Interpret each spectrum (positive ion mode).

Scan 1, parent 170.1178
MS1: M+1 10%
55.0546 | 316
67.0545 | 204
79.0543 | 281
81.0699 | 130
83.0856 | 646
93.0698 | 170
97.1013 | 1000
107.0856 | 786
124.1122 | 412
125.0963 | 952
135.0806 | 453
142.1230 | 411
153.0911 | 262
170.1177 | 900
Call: The ion is C9H16NO2+. Confidence 1.00. RT = 14.4 min CE 30.
Peaks: m/z 55.0546 C4H7+ (C5H9NO2 lost); m/z 67.0545 C5H7+ (C4H9NO2 lost); m/z 79.0543 C6H7+ (C3H9NO2 lost); m/z 81.0699 C6H9+ (C3H7NO2 lost); m/z 83.0856 C6H11+ (C3H5NO2 lost); m/z 93.0698 C7H9+ (C2H7NO2 lost); m/z 97.1013 C7H13+ (C2H3NO2 lost); m/z 107.0856 C8H11+ (CH5NO2 lost); m/z 124.1122 C8H14N+ (CH2O2 lost); m/z 125.0963 C8H13O+ (CH3NO lost); m/z 135.0806 C9H11O+ (H2O + NH3 lost); m/z 142.1230 C8H16NO+ (CO lost); m/z 153.0911 C9H13O2+ (NH3 lost); m/z 170.1177 precursor

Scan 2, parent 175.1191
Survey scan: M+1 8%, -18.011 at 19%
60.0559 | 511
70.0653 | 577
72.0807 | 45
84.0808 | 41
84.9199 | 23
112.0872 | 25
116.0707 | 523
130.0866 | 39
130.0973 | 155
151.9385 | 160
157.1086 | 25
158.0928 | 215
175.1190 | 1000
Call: [M+H]+ of Arginine (C6H14N4O2); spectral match. NC(N)=NCCCC(N)C(=O)O. Compound class: Organic acids and derivatives / Carboxylic acids and derivatives. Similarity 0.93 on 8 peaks. RT = 14.4 min CE 30.
Peaks: m/z 70.0653 C4H8N+ (C2H7N3O2 lost); m/z 72.0807 C4H10N+ (C2H5N3O2 lost); m/z 112.0872 C5H10N3+ (CH5NO2 lost); m/z 116.0707 C5H10NO2+ (CH5N3 lost); m/z 130.0973 C5H12N3O+ (CH3NO lost); m/z 157.1086 C6H13N4O+ (H2O lost); m/z 158.0928 C6H12N3O2+ (NH3 lost); m/z 175.1190 precursor

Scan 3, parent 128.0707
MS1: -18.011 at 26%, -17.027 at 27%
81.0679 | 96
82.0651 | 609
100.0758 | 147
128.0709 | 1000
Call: The ion is C6H10NO2+. Class: Carboxylic acids and derivatives. Confidence 0.98. RT = 14.4 min CE 30.
Possible structures (probability): 1-azabicyclo[3.1.0]hexan-2-yl formate, O=COC1CCC2CN21 as [M+H]+, p=6%; 3-ethenylmorpholin-2-one, C=CC1NCCOC1=O as [M+H]+, p=4%; O=C(O)C1CC(O)CCN1 as [M+H-H2O]+, p=3%; not listed, p=87%
Peaks: m/z 82.0651 C5H8N+ (CH2O2 lost); m/z 100.0758 C5H10NO+ (CO lost); m/z 128.0709 precursor

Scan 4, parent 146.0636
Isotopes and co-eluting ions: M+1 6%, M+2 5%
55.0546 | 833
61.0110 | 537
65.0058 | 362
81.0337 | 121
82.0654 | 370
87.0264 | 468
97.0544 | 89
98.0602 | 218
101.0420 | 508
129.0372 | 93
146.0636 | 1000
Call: The ion is C6H12NOS+. Class: Sulfoxides. Confidence 1.00. RT = 14.4 min CE 30.
Peaks: m/z 55.0546 C4H7+ (C2H5NOS lost); m/z 61.0110 C2H5S+ (C4H7NO lost); m/z 65.0058 CH5OS+ (C5H7N lost); m/z 81.0337 C5H5O+ (CH7NS lost); m/z 82.0654 C5H8N+ (CH4OS lost); m/z 87.0264 C4H7S+ (C2H5NO lost); m/z 98.0602 C5H8NO+ (CH4S lost); m/z 101.0420 C5H9S+ (CH3NO lost); m/z 129.0372 C6H9OS+ (NH3 lost); m/z 146.0636 precursor

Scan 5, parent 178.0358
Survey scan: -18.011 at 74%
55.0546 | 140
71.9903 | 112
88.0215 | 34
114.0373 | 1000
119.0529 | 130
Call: [M+H]+ of C6H11NOS2: sulforaphane, C[S+]([O-])CCCCN=C=S, or an isomer much like it. Class: Sulfoxides. Confidence 0.96. RT = 14.4 min CE 30.
Possible structures for C6H11NOS2 [M+H]+ (probability): sulforaphane, C[S+]([O-])CCCCN=C=S, p=47%; not listed, p=53%
Peaks: m/z 55.0546 C4H7+ (C2H5NOS2 lost); m/z 71.9903 C2H2NS+ (C4H10OS lost); m/z 114.0373 C5H8NS+ (CH4OS lost); m/z 119.0529 C5H11OS+ (CHNS lost)

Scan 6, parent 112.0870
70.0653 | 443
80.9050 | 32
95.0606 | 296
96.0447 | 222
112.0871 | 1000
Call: The ion is C5H10N3+. Confidence 1.00. RT = 14.4 min CE 30.
Possible structures for C5H9N3 [M+H]+ (probability): 2,5-dihydropyrrole-1-carboximidamide, N=C(N)N1CC=CC1, p=14%; 6-methyl-4,5-dihydropyrimidin-2-amine, CC1=NC(N)=NCC1, p=12%; Histamine, NCCc1c[nH]cn1, p=9%; 5-imino-3,4-dihydro-2H-pyridin-6-amine, N=C1CCCN=C1N, p=4%; not listed, p=61%
Peaks: m/z 70.0653 C4H8N+ (CH2N2 lost); m/z 95.0606 C5H7N2+ (NH3 lost); m/z 112.0871 precursor

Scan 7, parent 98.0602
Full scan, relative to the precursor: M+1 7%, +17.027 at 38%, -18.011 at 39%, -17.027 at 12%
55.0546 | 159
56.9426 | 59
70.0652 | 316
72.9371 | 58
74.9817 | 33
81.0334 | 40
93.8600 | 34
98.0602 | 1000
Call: The ion is C5H8NO+. Possibly formed in the source. Confidence 1.00. RT = 14.4 min CE 30.
Peaks: m/z 55.0546 C4H7+ (HNCO lost); m/z 70.0652 C4H8N+ (CO lost); m/z 81.0334 C5H5O+ (NH3 lost); m/z 98.0602 precursor

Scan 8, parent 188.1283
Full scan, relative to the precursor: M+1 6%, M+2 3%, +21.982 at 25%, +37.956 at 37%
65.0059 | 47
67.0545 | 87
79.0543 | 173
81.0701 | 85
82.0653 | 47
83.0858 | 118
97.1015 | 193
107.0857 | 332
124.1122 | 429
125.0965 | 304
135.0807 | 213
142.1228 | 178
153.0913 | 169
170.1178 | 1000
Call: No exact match. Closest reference: Azelaic acid, O=C(O)CCCCCCCC(=O)O ([M+H]+ 189.1121), shifted by -0.9840 (+HN -O). So [M+H]+ of C9H17NO3. The link is tentative. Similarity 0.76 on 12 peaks. RT = 14.4 min CE 30.
Peaks: m/z 67.0545 C5H7+ (C4H11NO3 lost); m/z 79.0543 C6H7+ (C3H11NO3 lost); m/z 81.0701 C6H9+ (C3H9NO3 lost); m/z 82.0653 C5H8N+ (C4H10O3 lost); m/z 83.0858 C6H11+ (C3H7NO3 lost); m/z 97.1015 C7H13+ (C2H5NO3 lost); m/z 107.0857 C8H11+ (CH7NO3 lost); m/z 124.1122 C8H14N+ (CH2O2 + H2O lost); m/z 125.0965 C8H13O+ (CH5NO2 lost); m/z 135.0807 C9H11O+ (2 H2O + NH3 lost); m/z 142.1228 C8H16NO+ (CH2O2 lost); m/z 153.0913 C9H13O2+ (H2O + NH3 lost); m/z 170.1178 C9H16NO2+ (H2O lost)

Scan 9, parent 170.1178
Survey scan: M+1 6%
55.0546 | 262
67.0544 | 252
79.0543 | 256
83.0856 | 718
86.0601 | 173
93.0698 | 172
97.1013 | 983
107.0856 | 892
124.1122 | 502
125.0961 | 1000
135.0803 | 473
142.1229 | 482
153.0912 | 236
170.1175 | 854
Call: The ion is C9H16NO2+. Confidence 1.00. RT = 14.4 min CE 30.
Peaks: m/z 55.0546 C4H7+ (C5H9NO2 lost); m/z 67.0544 C5H7+ (C4H9NO2 lost); m/z 79.0543 C6H7+ (C3H9NO2 lost); m/z 83.0856 C6H11+ (C3H5NO2 lost); m/z 86.0601 C4H8NO+ (C5H8O lost); m/z 93.0698 C7H9+ (C2H7NO2 lost); m/z 97.1013 C7H13+ (C2H3NO2 lost); m/z 107.0856 C8H11+ (CH5NO2 lost); m/z 124.1122 C8H14N+ (CH2O2 lost); m/z 125.0961 C8H13O+ (CH3NO lost); m/z 135.0803 C9H11O+ (H2O + NH3 lost); m/z 142.1229 C8H16NO+ (CO lost); m/z 153.0912 C9H13O2+ (NH3 lost); m/z 170.1175 precursor

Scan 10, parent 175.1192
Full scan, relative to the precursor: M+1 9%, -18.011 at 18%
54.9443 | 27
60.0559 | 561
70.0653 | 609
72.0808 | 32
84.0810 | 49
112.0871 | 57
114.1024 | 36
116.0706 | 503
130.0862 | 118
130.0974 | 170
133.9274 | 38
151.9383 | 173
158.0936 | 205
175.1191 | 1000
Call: C6H14N4O2, seen as [M+H]+. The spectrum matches Arginine, C(N)(N)=NCCCC(N)C(=O)O (MSI level 2). Class: Carboxylic acids and derivatives. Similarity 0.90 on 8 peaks. RT = 14.4 min CE 30.
Peaks: m/z 70.0653 C4H8N+ (C2H7N3O2 lost); m/z 72.0808 C4H10N+ (C2H5N3O2 lost); m/z 112.0871 C5H10N3+ (CH5NO2 lost); m/z 114.1024 C5H12N3+ (CH3NO2 lost); m/z 116.0706 C5H10NO2+ (CH5N3 lost); m/z 130.0974 C5H12N3O+ (CH3NO lost); m/z 175.1191 precursor

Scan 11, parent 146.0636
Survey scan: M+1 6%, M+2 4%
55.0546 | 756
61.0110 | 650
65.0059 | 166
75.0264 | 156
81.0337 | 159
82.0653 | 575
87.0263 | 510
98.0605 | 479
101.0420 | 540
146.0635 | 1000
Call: The ion is C6H12NOS+. Class: Sulfoxides. Confidence 1.00. RT = 14.4 min CE 30.
Peaks: m/z 55.0546 C4H7+ (C2H5NOS lost); m/z 61.0110 C2H5S+ (C4H7NO lost); m/z 65.0059 CH5OS+ (C5H7N lost); m/z 75.0264 C3H7S+ (C3H5NO lost); m/z 81.0337 C5H5O+ (CH7NS lost); m/z 82.0653 C5H8N+ (CH4OS lost); m/z 87.0263 C4H7S+ (C2H5NO lost); m/z 98.0605 C5H8NO+ (CH4S lost); m/z 101.0420 C5H9S+ (CH3NO lost); m/z 146.0635 precursor

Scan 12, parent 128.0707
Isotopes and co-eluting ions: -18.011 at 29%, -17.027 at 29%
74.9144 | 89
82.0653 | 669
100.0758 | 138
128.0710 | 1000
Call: The ion is C6H10NO2+. Class: Carboxylic acids and derivatives. Confidence 0.98. RT = 14.4 min CE 30.
Peaks: m/z 82.0653 C5H8N+ (CH2O2 lost); m/z 100.0758 C5H10NO+ (CO lost); m/z 128.0710 precursor

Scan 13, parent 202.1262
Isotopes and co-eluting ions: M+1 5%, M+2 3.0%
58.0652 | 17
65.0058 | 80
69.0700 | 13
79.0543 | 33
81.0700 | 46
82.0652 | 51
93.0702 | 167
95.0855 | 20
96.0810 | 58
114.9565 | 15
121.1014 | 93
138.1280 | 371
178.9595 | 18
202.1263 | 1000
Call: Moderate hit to 9-methanesulfinylnonanenitrile, CS(=O)CCCCCCCCC#N; C10H19NOS as [M+H]+. The formula is firmer than the structure. (Organosulfur compounds > Sulfoxides). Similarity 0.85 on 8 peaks. RT = 14.5 min CE 30.
Peaks: m/z 79.0543 C6H7+ (C4H13NOS lost); m/z 81.0700 C6H9+ (C4H11NOS lost); m/z 82.0652 C5H8N+ (C5H12OS lost); m/z 93.0702 C7H9+ (C3H11NOS lost); m/z 95.0855 C7H11+ (C3H9NOS lost); m/z 96.0810 C6H10N+ (C4H10OS lost); m/z 121.1014 C9H13+ (CH7NOS lost); m/z 138.1280 C9H16N+ (CH4OS lost); m/z 202.1263 precursor

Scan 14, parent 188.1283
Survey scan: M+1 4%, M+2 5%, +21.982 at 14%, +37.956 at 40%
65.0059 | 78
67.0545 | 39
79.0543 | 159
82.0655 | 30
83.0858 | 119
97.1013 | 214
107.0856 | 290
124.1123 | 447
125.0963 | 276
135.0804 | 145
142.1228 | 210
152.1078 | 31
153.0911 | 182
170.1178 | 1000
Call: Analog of Azelaic acid (O=C(O)CCCCCCCC(=O)O); mass difference -0.9840, +HN -O. Ion C9H18NO3+, neutral C9H17NO3. The scaffold is a hypothesis. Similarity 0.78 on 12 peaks. RT = 14.5 min CE 30.
Peaks: m/z 67.0545 C5H7+ (C4H11NO3 lost); m/z 79.0543 C6H7+ (C3H11NO3 lost); m/z 82.0655 C5H8N+ (C4H10O3 lost); m/z 83.0858 C6H11+ (C3H7NO3 lost); m/z 97.1013 C7H13+ (C2H5NO3 lost); m/z 107.0856 C8H11+ (CH7NO3 lost); m/z 124.1123 C8H14N+ (CH2O2 + H2O lost); m/z 125.0963 C8H13O+ (CH5NO2 lost); m/z 135.0804 C9H11O+ (2 H2O + NH3 lost); m/z 142.1228 C8H16NO+ (CH2O2 lost); m/z 152.1078 C9H14NO+ (2 H2O lost); m/z 153.0911 C9H13O2+ (H2O + NH3 lost); m/z 170.1178 C9H16NO2+ (H2O lost)

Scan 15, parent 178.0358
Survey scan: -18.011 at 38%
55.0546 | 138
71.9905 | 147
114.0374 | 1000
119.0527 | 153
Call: [M+H]+ of C6H11NOS2: sulforaphane, C[S+]([O-])CCCCN=C=S, or an isomer much like it. Class: Sulfoxides. Confidence 0.96. RT = 14.5 min CE 30.
Possible structures for C6H11NOS2 [M+H]+ (probability): sulforaphane, C[S+]([O-])CCCCN=C=S, p=47%; not listed, p=53%
Peaks: m/z 55.0546 C4H7+ (C2H5NOS2 lost); m/z 71.9905 C2H2NS+ (C4H10OS lost); m/z 114.0374 C5H8NS+ (CH4OS lost); m/z 119.0527 C5H11OS+ (CHNS lost)

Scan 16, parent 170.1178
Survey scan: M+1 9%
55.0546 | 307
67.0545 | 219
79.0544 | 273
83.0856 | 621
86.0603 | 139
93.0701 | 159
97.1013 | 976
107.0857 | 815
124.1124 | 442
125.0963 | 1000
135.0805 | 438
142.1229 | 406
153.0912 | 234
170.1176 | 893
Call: The ion is C9H16NO2+. Confidence 1.00. RT = 14.5 min CE 30.
Peaks: m/z 55.0546 C4H7+ (C5H9NO2 lost); m/z 67.0545 C5H7+ (C4H9NO2 lost); m/z 79.0544 C6H7+ (C3H9NO2 lost); m/z 83.0856 C6H11+ (C3H5NO2 lost); m/z 86.0603 C4H8NO+ (C5H8O lost); m/z 93.0701 C7H9+ (C2H7NO2 lost); m/z 97.1013 C7H13+ (C2H3NO2 lost); m/z 107.0857 C8H11+ (CH5NO2 lost); m/z 124.1124 C8H14N+ (CH2O2 lost); m/z 125.0963 C8H13O+ (CH3NO lost); m/z 135.0805 C9H11O+ (H2O + NH3 lost); m/z 142.1229 C8H16NO+ (CO lost); m/z 153.0912 C9H13O2+ (NH3 lost); m/z 170.1176 precursor

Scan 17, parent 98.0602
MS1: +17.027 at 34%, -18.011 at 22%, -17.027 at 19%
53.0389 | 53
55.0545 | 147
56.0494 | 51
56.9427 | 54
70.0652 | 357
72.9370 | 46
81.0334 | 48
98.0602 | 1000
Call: The ion is C5H8NO+. Possibly formed in the source. Confidence 1.00. RT = 14.5 min CE 30.
Peaks: m/z 53.0389 C4H5+ (CH3NO lost); m/z 55.0545 C4H7+ (HNCO lost); m/z 56.0494 C3H6N+ (C2H2O lost); m/z 70.0652 C4H8N+ (CO lost); m/z 81.0334 C5H5O+ (NH3 lost); m/z 98.0602 precursor

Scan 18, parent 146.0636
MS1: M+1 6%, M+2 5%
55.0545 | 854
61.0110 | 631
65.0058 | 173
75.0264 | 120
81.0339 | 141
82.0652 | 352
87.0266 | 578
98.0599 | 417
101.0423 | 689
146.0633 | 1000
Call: The ion is C6H12NOS+. Class: Sulfoxides. Confidence 1.00. RT = 14.5 min CE 30.
Peaks: m/z 55.0545 C4H7+ (C2H5NOS lost); m/z 61.0110 C2H5S+ (C4H7NO lost); m/z 65.0058 CH5OS+ (C5H7N lost); m/z 75.0264 C3H7S+ (C3H5NO lost); m/z 81.0339 C5H5O+ (CH7NS lost); m/z 82.0652 C5H8N+ (CH4OS lost); m/z 87.0266 C4H7S+ (C2H5NO lost); m/z 98.0599 C5H8NO+ (CH4S lost); m/z 101.0423 C5H9S+ (CH3NO lost); m/z 146.0633 precursor

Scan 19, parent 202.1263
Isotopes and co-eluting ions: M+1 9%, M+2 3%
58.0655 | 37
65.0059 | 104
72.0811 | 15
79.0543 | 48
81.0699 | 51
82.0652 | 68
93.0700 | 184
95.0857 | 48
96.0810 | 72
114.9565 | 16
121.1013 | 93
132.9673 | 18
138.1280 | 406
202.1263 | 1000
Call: Putatively 9-methanesulfinylnonanenitrile (C10H19NOS, [M+H]+): C(C#N)CCCCCCCS(C)=O. (Sulfoxides). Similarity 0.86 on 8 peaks. RT = 14.5 min CE 30.
Peaks: m/z 79.0543 C6H7+ (C4H13NOS lost); m/z 81.0699 C6H9+ (C4H11NOS lost); m/z 82.0652 C5H8N+ (C5H12OS lost); m/z 93.0700 C7H9+ (C3H11NOS lost); m/z 95.0857 C7H11+ (C3H9NOS lost); m/z 96.0810 C6H10N+ (C4H10OS lost); m/z 121.1013 C9H13+ (CH7NOS lost); m/z 138.1280 C9H16N+ (CH4OS lost); m/z 202.1263 precursor

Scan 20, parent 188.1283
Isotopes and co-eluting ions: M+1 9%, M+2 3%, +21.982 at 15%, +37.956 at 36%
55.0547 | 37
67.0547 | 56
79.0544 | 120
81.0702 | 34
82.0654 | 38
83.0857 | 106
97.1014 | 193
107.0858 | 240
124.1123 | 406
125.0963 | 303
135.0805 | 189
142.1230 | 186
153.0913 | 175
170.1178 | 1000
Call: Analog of Azelaic acid (O=C(O)CCCCCCCC(=O)O); mass difference -0.9840, +HN -O. Likely C9H17NO3, observed as [M+H]+. The scaffold is a hypothesis. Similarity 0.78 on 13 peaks. RT = 14.5 min CE 30.
Peaks: m/z 55.0547 C4H7+ (C5H11NO3 lost); m/z 67.0547 C5H7+ (C4H11NO3 lost); m/z 79.0544 C6H7+ (C3H11NO3 lost); m/z 81.0702 C6H9+ (C3H9NO3 lost); m/z 82.0654 C5H8N+ (C4H10O3 lost); m/z 83.0857 C6H11+ (C3H7NO3 lost); m/z 97.1014 C7H13+ (C2H5NO3 lost); m/z 107.0858 C8H11+ (CH7NO3 lost); m/z 124.1123 C8H14N+ (CH2O2 + H2O lost); m/z 125.0963 C8H13O+ (CH5NO2 lost); m/z 135.0805 C9H11O+ (2 H2O + NH3 lost); m/z 142.1230 C8H16NO+ (CH2O2 lost); m/z 153.0913 C9H13O2+ (H2O + NH3 lost); m/z 170.1178 C9H16NO2+ (H2O lost)

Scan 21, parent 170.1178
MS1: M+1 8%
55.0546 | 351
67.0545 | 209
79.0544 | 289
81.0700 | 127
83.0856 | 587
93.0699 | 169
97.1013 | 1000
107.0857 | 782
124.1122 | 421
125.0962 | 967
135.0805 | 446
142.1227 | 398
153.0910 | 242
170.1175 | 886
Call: The ion is C9H16NO2+. Confidence 1.00. RT = 14.5 min CE 30.
Peaks: m/z 55.0546 C4H7+ (C5H9NO2 lost); m/z 67.0545 C5H7+ (C4H9NO2 lost); m/z 79.0544 C6H7+ (C3H9NO2 lost); m/z 81.0700 C6H9+ (C3H7NO2 lost); m/z 83.0856 C6H11+ (C3H5NO2 lost); m/z 93.0699 C7H9+ (C2H7NO2 lost); m/z 97.1013 C7H13+ (C2H3NO2 lost); m/z 107.0857 C8H11+ (CH5NO2 lost); m/z 124.1122 C8H14N+ (CH2O2 lost); m/z 125.0962 C8H13O+ (CH3NO lost); m/z 135.0805 C9H11O+ (H2O + NH3 lost); m/z 142.1227 C8H16NO+ (CO lost); m/z 153.0910 C9H13O2+ (NH3 lost); m/z 170.1175 precursor

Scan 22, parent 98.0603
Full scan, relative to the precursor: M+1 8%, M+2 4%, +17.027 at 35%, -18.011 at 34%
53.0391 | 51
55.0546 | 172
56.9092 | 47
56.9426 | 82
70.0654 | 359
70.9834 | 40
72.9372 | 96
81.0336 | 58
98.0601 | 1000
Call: The ion is C5H8NO+. Possibly formed in the source. Confidence 1.00. RT = 14.5 min CE 30.
Peaks: m/z 53.0391 C4H5+ (CH3NO lost); m/z 55.0546 C4H7+ (HNCO lost); m/z 70.0654 C4H8N+ (CO lost); m/z 81.0336 C5H5O+ (NH3 lost); m/z 98.0601 precursor

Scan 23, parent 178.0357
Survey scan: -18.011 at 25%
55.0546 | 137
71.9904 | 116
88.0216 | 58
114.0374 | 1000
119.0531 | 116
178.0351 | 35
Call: [M+H]+ of C6H11NOS2: sulforaphane, C[S+]([O-])CCCCN=C=S, or an isomer much like it. Class: Sulfoxides. Confidence 0.96. RT = 14.5 min CE 30.
Possible structures for C6H11NOS2 [M+H]+ (probability): sulforaphane, C[S+]([O-])CCCCN=C=S, p=47%; not listed, p=53%
Peaks: m/z 55.0546 C4H7+ (C2H5NOS2 lost); m/z 71.9904 C2H2NS+ (C4H10OS lost); m/z 88.0216 C3H6NS+ (C3H6OS lost); m/z 114.0374 C5H8NS+ (CH4OS lost); m/z 119.0531 C5H11OS+ (CHNS lost); m/z 178.0351 precursor

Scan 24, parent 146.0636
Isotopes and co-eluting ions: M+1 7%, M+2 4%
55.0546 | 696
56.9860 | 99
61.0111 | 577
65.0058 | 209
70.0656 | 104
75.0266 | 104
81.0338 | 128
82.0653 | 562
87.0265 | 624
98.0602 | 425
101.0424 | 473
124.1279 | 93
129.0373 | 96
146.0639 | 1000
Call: The ion is C6H12NOS+. Class: Sulfoxides. Confidence 1.00. RT = 14.5 min CE 30.
Peaks: m/z 55.0546 C4H7+ (C2H5NOS lost); m/z 61.0111 C2H5S+ (C4H7NO lost); m/z 65.0058 CH5OS+ (C5H7N lost); m/z 70.0656 C4H8N+ (C2H4OS lost); m/z 75.0266 C3H7S+ (C3H5NO lost); m/z 81.0338 C5H5O+ (CH7NS lost); m/z 82.0653 C5H8N+ (CH4OS lost); m/z 87.0265 C4H7S+ (C2H5NO lost); m/z 98.0602 C5H8NO+ (CH4S lost); m/z 101.0424 C5H9S+ (CH3NO lost); m/z 129.0373 C6H9OS+ (NH3 lost); m/z 146.0639 precursor

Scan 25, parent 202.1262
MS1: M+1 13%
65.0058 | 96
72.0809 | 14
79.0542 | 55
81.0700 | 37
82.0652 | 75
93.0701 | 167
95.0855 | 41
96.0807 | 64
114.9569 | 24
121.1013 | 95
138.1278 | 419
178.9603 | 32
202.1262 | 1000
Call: Neutral formula C10H19NOS ([M+H]+); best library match 9-methanesulfinylnonanenitrile, SMILES CS(=O)CCCCCCCCC#N. (Organosulfur compounds > Sulfoxides). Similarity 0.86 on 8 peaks. RT = 14.6 min CE 30.
Peaks: m/z 79.0542 C6H7+ (C4H13NOS lost); m/z 81.0700 C6H9+ (C4H11NOS lost); m/z 82.0652 C5H8N+ (C5H12OS lost); m/z 93.0701 C7H9+ (C3H11NOS lost); m/z 95.0855 C7H11+ (C3H9NOS lost); m/z 96.0807 C6H10N+ (C4H10OS lost); m/z 121.1013 C9H13+ (CH7NOS lost); m/z 138.1278 C9H16N+ (CH4OS lost); m/z 202.1262 precursor

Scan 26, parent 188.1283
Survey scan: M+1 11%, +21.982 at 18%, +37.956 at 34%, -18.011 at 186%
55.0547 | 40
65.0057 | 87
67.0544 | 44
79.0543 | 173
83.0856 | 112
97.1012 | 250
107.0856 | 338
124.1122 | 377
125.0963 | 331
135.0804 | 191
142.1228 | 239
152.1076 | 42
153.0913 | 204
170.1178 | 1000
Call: Level 3: related to the [M+H]+ ion of Azelaic acid, O=C(O)CCCCCCCC(=O)O, with +HN -O (-0.9840 Da). So [M+H]+ of C9H17NO3. The scaffold is a hypothesis. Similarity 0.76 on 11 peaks. RT = 14.6 min CE 30.
Peaks: m/z 55.0547 C4H7+ (C5H11NO3 lost); m/z 67.0544 C5H7+ (C4H11NO3 lost); m/z 79.0543 C6H7+ (C3H11NO3 lost); m/z 83.0856 C6H11+ (C3H7NO3 lost); m/z 97.1012 C7H13+ (C2H5NO3 lost); m/z 107.0856 C8H11+ (CH7NO3 lost); m/z 124.1122 C8H14N+ (CH2O2 + H2O lost); m/z 125.0963 C8H13O+ (CH5NO2 lost); m/z 135.0804 C9H11O+ (2 H2O + NH3 lost); m/z 142.1228 C8H16NO+ (CH2O2 lost); m/z 152.1076 C9H14NO+ (2 H2O lost); m/z 153.0913 C9H13O2+ (H2O + NH3 lost); m/z 170.1178 C9H16NO2+ (H2O lost)

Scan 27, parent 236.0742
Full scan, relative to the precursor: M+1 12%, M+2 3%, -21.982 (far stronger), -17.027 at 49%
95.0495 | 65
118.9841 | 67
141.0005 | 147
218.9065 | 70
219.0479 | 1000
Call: Diphenylsulfone, O=S(=O)(c1ccccc1)c1ccccc1; C12H10O2S, [M+NH4]+. No standard was run. Class: Benzene and substituted derivatives. Confidence 0.95. RT = 14.6 min CE 30.
Possible structures for C12H10O2S [M+NH4]+ (probability): Diphenylsulfone, O=S(=O)(c1ccccc1)c1ccccc1, p=95%; not listed, p=5%
Peaks: m/z 95.0495 C6H7O+ (C6H7NOS lost); m/z 141.0005 C6H5O2S+ (C6H9N lost); m/z 219.0479 C12H11O2S+ (NH3 lost)

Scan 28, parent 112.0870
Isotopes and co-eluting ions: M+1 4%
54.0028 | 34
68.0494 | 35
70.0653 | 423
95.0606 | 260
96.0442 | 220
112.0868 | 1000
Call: The ion is C5H10N3+. Confidence 1.00. RT = 14.6 min CE 30.
Possible structures for C5H9N3 [M+H]+ (probability): 2,5-dihydropyrrole-1-carboximidamide, N=C(N)N1CC=CC1, p=14%; 6-methyl-4,5-dihydropyrimidin-2-amine, CC1=NC(N)=NCC1, p=12%; Histamine, NCCc1c[nH]cn1, p=9%; 5-imino-3,4-dihydro-2H-pyridin-6-amine, N=C1CCCN=C1N, p=4%; not listed, p=61%
Peaks: m/z 68.0494 C4H6N+ (CH4N2 lost); m/z 70.0653 C4H8N+ (CH2N2 lost); m/z 95.0606 C5H7N2+ (NH3 lost); m/z 112.0868 precursor

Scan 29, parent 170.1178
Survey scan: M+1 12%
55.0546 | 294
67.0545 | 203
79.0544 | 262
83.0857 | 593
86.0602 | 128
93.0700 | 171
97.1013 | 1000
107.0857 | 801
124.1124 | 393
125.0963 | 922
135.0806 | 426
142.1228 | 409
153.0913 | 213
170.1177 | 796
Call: The ion is C9H16NO2+. Confidence 1.00. RT = 14.6 min CE 30.
Peaks: m/z 55.0546 C4H7+ (C5H9NO2 lost); m/z 67.0545 C5H7+ (C4H9NO2 lost); m/z 79.0544 C6H7+ (C3H9NO2 lost); m/z 83.0857 C6H11+ (C3H5NO2 lost); m/z 86.0602 C4H8NO+ (C5H8O lost); m/z 93.0700 C7H9+ (C2H7NO2 lost); m/z 97.1013 C7H13+ (C2H3NO2 lost); m/z 107.0857 C8H11+ (CH5NO2 lost); m/z 124.1124 C8H14N+ (CH2O2 lost); m/z 125.0963 C8H13O+ (CH3NO lost); m/z 135.0806 C9H11O+ (H2O + NH3 lost); m/z 142.1228 C8H16NO+ (CO lost); m/z 153.0913 C9H13O2+ (NH3 lost); m/z 170.1177 precursor

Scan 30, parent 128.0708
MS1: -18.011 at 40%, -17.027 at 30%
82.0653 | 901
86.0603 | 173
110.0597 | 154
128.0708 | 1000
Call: The ion is C6H10NO2+. Confidence 1.00. RT = 14.6 min CE 30.
Peaks: m/z 82.0653 C5H8N+ (CH2O2 lost); m/z 86.0603 C4H8NO+ (C2H2O lost); m/z 110.0597 C6H8NO+ (H2O lost); m/z 128.0708 precursor

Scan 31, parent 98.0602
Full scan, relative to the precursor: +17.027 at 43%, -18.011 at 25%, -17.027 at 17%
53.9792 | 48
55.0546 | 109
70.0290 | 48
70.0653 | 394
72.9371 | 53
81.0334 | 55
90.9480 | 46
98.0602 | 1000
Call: The ion is C5H8NO+. Possibly formed in the source. Confidence 1.00. RT = 14.6 min CE 30.
Peaks: m/z 55.0546 C4H7+ (HNCO lost); m/z 70.0290 C3H4NO+ (C2H4 lost); m/z 70.0653 C4H8N+ (CO lost); m/z 81.0334 C5H5O+ (NH3 lost); m/z 98.0602 precursor

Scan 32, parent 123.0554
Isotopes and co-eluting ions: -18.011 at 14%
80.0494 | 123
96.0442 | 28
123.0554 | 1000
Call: Nicotinamide, NC(=O)c1cccnc1; C6H6N2O, [M+H]+. No standard was run. Class: Pyridines and derivatives. Confidence 0.91. RT = 14.6 min CE 30.
Possible structures for C6H6N2O [M+H]+ (probability): Nicotinamide, NC(=O)c1cccnc1, p=91%; not listed, p=9%
Peaks: m/z 80.0494 C5H6N+ (HNCO lost); m/z 96.0442 C5H6NO+ (HCN lost); m/z 123.0554 precursor

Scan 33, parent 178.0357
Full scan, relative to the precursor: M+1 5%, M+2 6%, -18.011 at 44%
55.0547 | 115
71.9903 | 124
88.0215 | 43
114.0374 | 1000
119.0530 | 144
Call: [M+H]+ of C6H11NOS2: sulforaphane, C[S+]([O-])CCCCN=C=S, or an isomer much like it. Class: Sulfoxides. Confidence 0.96. RT = 14.6 min CE 30.
Possible structures for C6H11NOS2 [M+H]+ (probability): sulforaphane, C[S+]([O-])CCCCN=C=S, p=47%; not listed, p=53%
Peaks: m/z 55.0547 C4H7+ (C2H5NOS2 lost); m/z 71.9903 C2H2NS+ (C4H10OS lost); m/z 88.0215 C3H6NS+ (C3H6OS lost); m/z 114.0374 C5H8NS+ (CH4OS lost); m/z 119.0530 C5H11OS+ (CHNS lost)

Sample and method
Species: Arabidopsis thaliana
Acquired on: Thermo Q Exactive HF hybrid Orbitrap
Method: HILIC amide, positive mode
Material: plant tissue
Title: Arabidopsis Nit1 knockout metabolomics
Repository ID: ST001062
